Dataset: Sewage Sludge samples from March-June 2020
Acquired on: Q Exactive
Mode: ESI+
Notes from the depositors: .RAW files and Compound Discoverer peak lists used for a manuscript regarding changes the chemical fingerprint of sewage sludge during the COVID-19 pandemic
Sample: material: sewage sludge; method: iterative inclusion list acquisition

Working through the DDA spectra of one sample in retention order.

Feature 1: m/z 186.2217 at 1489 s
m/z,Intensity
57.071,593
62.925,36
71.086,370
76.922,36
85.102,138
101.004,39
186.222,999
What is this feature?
The ion is C12H28N+. Class: Organonitrogen compounds.

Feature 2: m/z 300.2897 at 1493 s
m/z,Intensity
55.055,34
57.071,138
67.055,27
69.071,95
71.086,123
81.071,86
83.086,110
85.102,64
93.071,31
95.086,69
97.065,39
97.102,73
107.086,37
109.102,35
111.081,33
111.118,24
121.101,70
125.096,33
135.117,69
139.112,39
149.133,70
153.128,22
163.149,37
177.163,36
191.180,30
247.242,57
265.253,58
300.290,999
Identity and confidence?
The ion is C18H38NO2+. Class: Fatty Acyls.

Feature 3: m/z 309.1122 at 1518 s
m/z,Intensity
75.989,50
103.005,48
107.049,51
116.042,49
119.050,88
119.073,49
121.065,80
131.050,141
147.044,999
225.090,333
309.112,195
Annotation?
C19H16O4, seen as [M+H]+; assigned to Bisdemethoxycurcumin, O=C(C=Cc1ccc(O)cc1)CC(=O)C=Cc1ccc(O)cc1. Class: Diarylheptanoids.
Possible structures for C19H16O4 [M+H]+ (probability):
Bisdemethoxycurcumin, O=C(C=Cc1ccc(O)cc1)CC(=O)C=Cc1ccc(O)cc1 0.91
not listed 0.09

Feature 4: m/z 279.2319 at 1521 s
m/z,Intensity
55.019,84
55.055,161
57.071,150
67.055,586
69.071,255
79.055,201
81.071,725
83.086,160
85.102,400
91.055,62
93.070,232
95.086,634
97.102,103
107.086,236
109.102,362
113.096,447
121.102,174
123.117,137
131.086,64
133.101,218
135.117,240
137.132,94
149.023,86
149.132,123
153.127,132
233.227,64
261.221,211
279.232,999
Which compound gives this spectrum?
The ion is C18H31O2+.

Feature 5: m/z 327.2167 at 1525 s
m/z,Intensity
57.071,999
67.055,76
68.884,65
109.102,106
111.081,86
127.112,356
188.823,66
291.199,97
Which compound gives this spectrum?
The ion is C18H31O5+.

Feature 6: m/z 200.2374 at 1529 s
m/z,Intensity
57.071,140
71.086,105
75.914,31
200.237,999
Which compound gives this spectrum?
The ion is C13H30N+. Class: Organonitrogen compounds.

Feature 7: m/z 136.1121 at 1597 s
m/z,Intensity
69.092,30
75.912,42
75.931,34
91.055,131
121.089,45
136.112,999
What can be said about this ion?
The ion is C9H14N+.

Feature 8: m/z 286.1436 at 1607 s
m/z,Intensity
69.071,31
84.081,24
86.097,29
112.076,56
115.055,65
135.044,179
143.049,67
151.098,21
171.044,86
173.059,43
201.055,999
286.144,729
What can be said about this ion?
The ion is C17H20NO3+. Class: Benzodioxoles.

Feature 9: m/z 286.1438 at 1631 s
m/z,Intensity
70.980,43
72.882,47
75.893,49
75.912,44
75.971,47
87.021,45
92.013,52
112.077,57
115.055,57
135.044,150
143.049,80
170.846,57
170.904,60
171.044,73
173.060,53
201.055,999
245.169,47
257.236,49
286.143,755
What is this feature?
The ion is C17H20NO3+. Class: Benzodioxoles.

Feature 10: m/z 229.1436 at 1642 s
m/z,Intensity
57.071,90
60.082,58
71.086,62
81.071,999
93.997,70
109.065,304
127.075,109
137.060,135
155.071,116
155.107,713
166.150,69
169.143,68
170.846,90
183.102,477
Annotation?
C12H21O4+; most likely C12H20O4 as [M+H]+. No structure assigned. Class: Carboxylic acids and derivatives.
Possible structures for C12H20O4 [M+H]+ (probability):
diethyl cyclohexane-1,4-dicarboxylate, CCOC(=O)C1CCC(C(=O)OCC)CC1 0.07
Diethyl hexahydrophthalate, CCOC(=O)C1CCCCC1C(=O)OCC 0.06
diethyl cyclohexane-1,3-dicarboxylate, CCOC(=O)C1CCCC(C(=O)OCC)C1 0.05
not listed 0.82

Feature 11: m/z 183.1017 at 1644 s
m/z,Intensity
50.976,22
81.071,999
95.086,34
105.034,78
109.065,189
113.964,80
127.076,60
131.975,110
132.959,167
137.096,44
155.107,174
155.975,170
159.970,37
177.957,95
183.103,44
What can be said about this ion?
The ion is C10H15O3+.

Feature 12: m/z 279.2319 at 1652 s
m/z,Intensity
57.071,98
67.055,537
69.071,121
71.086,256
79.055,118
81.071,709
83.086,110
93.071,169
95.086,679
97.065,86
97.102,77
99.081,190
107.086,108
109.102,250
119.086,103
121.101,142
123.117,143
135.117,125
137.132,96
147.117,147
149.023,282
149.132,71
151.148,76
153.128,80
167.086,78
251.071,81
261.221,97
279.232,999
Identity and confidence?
The ion is C18H31O2+. Class: Fatty Acyls.

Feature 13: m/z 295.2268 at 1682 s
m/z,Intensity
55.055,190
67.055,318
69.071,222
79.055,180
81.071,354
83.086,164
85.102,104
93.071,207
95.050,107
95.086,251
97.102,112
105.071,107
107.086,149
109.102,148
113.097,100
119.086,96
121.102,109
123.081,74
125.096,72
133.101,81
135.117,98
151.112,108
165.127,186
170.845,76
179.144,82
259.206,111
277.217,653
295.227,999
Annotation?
The ion is C18H31O3+.

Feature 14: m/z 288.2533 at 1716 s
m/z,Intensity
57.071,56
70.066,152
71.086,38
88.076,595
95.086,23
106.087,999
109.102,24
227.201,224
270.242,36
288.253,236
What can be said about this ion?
Lauryl diethanolamide, C16H33NO3, [M+H]+, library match (level 2). SMILES CCCCCCCCCCCC(=O)N(CCO)CCO Chain, branch and double-bond positions are not determined.

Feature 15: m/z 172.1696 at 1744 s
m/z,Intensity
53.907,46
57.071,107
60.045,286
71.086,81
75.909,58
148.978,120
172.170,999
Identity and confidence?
C10H22NO+; most likely C10H21NO as [M+H]+. No structure assigned.

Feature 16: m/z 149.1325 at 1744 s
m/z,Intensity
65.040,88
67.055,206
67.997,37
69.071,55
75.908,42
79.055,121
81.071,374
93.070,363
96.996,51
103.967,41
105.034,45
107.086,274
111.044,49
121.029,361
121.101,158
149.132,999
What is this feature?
The ion is C11H17+.

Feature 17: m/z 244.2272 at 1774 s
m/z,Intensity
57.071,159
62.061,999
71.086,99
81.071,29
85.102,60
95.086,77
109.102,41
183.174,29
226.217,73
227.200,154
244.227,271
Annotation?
N-lauroylethanolamine, CCCCCCCCCCCC(=O)NCCO or a close isomer (C14H29NO2, [M+H]+). Class: Organonitrogen compounds.
Possible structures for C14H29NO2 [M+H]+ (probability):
N-lauroylethanolamine, CCCCCCCCCCCC(=O)NCCO 0.93
not listed 0.07

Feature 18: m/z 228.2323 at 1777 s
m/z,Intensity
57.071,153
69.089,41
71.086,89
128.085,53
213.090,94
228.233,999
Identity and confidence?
The ion is C14H30NO+.

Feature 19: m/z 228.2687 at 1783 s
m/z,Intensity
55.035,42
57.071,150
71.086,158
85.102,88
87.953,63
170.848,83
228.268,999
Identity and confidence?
The ion is C15H34N+. Class: Organonitrogen compounds.

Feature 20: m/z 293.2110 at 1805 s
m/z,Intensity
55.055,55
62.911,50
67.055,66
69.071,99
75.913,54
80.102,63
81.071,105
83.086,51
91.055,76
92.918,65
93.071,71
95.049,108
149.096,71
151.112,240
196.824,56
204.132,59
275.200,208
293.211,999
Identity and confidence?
The ion is C18H29O3+.
